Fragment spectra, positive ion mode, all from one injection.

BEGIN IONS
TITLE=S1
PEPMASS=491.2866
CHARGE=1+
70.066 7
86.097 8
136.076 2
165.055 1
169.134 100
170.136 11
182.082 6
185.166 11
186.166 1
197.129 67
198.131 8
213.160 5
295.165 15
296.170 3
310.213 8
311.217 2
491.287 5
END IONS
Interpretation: Ion C25H39N4O6+, likely [M+H]+ of C25H38N4O6; structure open. (p = 1.00). Retention 213 s.
Ranked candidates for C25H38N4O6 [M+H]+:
CCC(C)C(NC(=O)C(NC(=O)C1CCCN1)C(C)C)C(=O)NC(Cc1ccc(O)cc1)C(=O)O (in silico), p=0.08
CC(C)CC(NC(=O)C(NC(=O)C1CCCN1)C(C)C)C(=O)NC(Cc1ccc(O)cc1)C(=O)O (in silico), p=0.07
other, p=0.85
Peak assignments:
m/z 86.097 C5H12N+
m/z 169.134 C9H17N2O+
m/z 182.082 C9H12NO3+
m/z 185.166 C10H21N2O+
m/z 197.129 C10H17N2O2+
m/z 213.160 C11H21N2O2+
m/z 295.165 C15H23N2O4+ (loss of C10H16N2O2)
m/z 310.213 C16H28N3O3+ (loss of C9H11NO3)
m/z 491.287 precursor

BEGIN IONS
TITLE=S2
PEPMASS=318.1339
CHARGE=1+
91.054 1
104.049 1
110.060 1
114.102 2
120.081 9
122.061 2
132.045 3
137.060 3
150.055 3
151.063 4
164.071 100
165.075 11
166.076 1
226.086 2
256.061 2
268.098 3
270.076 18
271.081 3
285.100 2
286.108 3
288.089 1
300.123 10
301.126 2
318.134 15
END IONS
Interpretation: Ion formula probably C17H20NO5+. (p = 0.72). Retention 222 s.
Peak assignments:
m/z 120.081 C8H10N+ (loss of C9H10O5)
m/z 164.071 C9H10NO2+ (loss of C8H10O3)
m/z 270.076 C15H12NO4+ (loss of C2H8O)
m/z 300.123 C17H18NO4+ (loss of H2O)
m/z 318.134 precursor

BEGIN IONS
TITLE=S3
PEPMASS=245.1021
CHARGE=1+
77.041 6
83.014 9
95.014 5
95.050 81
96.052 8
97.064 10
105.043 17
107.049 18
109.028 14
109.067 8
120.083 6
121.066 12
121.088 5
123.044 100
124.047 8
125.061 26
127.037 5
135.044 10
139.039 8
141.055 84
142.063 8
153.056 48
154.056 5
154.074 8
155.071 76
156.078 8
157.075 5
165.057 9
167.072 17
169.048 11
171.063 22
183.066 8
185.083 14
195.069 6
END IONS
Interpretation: The ion is C11H17O6+. Another ion of the same compound would help confirm this. (p = 0.95). Retention 220 s.
Peak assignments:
m/z 83.014 C4H3O2+ (loss of C7H14O4)
m/z 95.014 C5H3O2+ (loss of C6H14O4)
m/z 95.050 C6H7O+ (loss of C5H10O5)
m/z 97.064 C6H9O+ (loss of C5H8O5)
m/z 107.049 C7H7O+ (loss of C4H10O5)
m/z 109.028 C6H5O2+ (loss of C5H12O4)
m/z 123.044 C7H7O2+ (loss of C4H10O4)
m/z 135.044 C8H7O2+ (loss of C3H10O4)
m/z 139.039 C7H7O3+ (loss of C4H10O3)
m/z 141.055 C7H9O3+ (loss of C4H8O3)
m/z 153.056 C8H9O3+ (loss of C3H8O3)
m/z 155.071 C8H11O3+ (loss of C3H6O3)
m/z 183.066 C9H11O4+ (loss of C2H6O2)

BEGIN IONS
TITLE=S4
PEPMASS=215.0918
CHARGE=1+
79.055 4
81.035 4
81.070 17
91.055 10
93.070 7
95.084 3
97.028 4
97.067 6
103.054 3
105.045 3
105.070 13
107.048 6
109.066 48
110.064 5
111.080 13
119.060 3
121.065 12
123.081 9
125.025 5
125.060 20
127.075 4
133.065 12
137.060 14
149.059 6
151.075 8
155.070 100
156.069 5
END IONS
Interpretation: Ion C10H15O5+, likely [M+H]+ of C10H14O5; structure open. (p = 0.94). Retention 68 s.
Peak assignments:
m/z 81.070 C6H9+ (loss of C4H6O5)
m/z 91.055 C7H7+ (loss of C3H8O5)
m/z 93.070 C7H9+ (loss of C3H6O5)
m/z 97.028 C5H5O2+ (loss of C5H10O3)
m/z 105.070 C8H9+ (loss of C2H6O5)
m/z 109.066 C7H9O+ (loss of C3H6O4)
m/z 111.080 C7H11O+ (loss of C3H4O4)
m/z 121.065 C8H9O+ (loss of C2H6O4)
m/z 123.081 C8H11O+ (loss of C2H4O4)
m/z 125.060 C7H9O2+ (loss of C3H6O3)
m/z 133.065 C9H9O+ (loss of CH6O4)
m/z 137.060 C8H9O2+ (loss of C2H6O3)
m/z 149.059 C9H9O2+ (loss of CH6O3)
m/z 151.075 C9H11O2+ (loss of CH2O2 + H2O)
m/z 155.070 C8H11O3+ (loss of C2H4O2)

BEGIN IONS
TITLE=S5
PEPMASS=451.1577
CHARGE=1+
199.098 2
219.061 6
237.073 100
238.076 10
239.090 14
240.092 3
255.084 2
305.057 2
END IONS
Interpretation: The ion is C20H28NaO10+. (p = 0.95). Retention 75 s.
Peak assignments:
m/z 237.073 C10H14NaO5+
m/z 239.090 C10H16NaO5+

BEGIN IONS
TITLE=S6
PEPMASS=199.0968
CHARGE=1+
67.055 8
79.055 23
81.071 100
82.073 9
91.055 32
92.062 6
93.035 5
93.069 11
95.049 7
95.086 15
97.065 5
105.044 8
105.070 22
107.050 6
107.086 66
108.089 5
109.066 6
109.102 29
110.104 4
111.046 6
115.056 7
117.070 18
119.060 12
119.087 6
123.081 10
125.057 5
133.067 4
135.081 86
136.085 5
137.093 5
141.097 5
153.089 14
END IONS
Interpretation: Ion C10H15O4+, likely [M+H]+ of C10H14O4; structure open. (p = 0.95). Retention 205 s.
Peak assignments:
m/z 67.055 C5H7+ (loss of C5H8O4)
m/z 79.055 C6H7+ (loss of C4H8O4)
m/z 81.071 C6H9+ (loss of C4H6O4)
m/z 91.055 C7H7+ (loss of C3H8O4)
m/z 93.035 C6H5O+ (loss of C4H10O3)
m/z 95.049 C6H7O+ (loss of C4H8O3)
m/z 95.086 C7H11+ (loss of C3H4O4)
m/z 97.065 C6H9O+ (loss of C4H6O3)
m/z 105.070 C8H9+ (loss of C2H6O4)
m/z 107.050 C7H7O+ (loss of C3H8O3)
m/z 107.086 C8H11+ (loss of C2H4O4)
m/z 109.102 C8H13+ (loss of C2H2O4)
m/z 117.070 C9H9+ (loss of CH6O4)
m/z 119.087 C9H11+ (loss of CH4O4)
m/z 123.081 C8H11O+ (loss of C2H4O3)
m/z 135.081 C9H11O+ (loss of CH2O2 + H2O)

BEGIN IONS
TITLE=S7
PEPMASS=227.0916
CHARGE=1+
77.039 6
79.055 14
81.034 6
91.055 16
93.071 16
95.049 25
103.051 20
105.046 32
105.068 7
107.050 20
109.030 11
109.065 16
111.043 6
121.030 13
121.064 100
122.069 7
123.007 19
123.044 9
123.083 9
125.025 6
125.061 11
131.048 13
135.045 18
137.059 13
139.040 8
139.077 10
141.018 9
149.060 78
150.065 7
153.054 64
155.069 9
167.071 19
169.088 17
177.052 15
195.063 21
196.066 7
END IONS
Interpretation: Ion C11H15O5+, likely [M+H]+ of C11H14O5; structure open. (p = 0.97). Retention 244 s.
Peak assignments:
m/z 77.039 C6H5+ (loss of C5H10O5)
m/z 79.055 C6H7+ (loss of C5H8O5)
m/z 81.034 C5H5O+ (loss of C6H10O4)
m/z 91.055 C7H7+ (loss of C4H8O5)
m/z 93.071 C7H9+ (loss of C4H6O5)
m/z 95.049 C6H7O+ (loss of C5H8O4)
m/z 107.050 C7H7O+ (loss of C4H8O4)
m/z 109.065 C7H9O+ (loss of C4H6O4)
m/z 121.064 C8H9O+ (loss of C3H6O4)
m/z 123.044 C7H7O2+ (loss of C4H8O3)
m/z 135.045 C8H7O2+ (loss of C3H8O3)
m/z 141.018 C6H5O4+ (loss of C5H10O)
m/z 149.060 C9H9O2+ (loss of C2H6O3)
m/z 153.054 C8H9O3+ (loss of C3H6O2)
m/z 167.071 C9H11O3+ (loss of C2H4O2)

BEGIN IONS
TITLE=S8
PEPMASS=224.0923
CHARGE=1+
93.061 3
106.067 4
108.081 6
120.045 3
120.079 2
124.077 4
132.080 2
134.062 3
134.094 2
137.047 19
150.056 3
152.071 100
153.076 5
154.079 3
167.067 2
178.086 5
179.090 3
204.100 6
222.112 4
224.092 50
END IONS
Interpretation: The ion is C11H14NO4+. (p = 0.99). Retention 22 s.
Peak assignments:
m/z 108.081 C7H10N+ (loss of C4H4O4)
m/z 137.047 C7H7NO2+•
m/z 152.071 C8H10NO2+ (loss of C3H4O2)
m/z 178.086 C10H12NO2+ (loss of CH2O2)
m/z 224.092 precursor

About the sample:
Source given for the study: food metagenome
Acquired on: maXis
Extract: ethanol-water
Material: food
Method: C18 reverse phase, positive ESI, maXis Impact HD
Title: GFOP - Food - Plate1-26;28
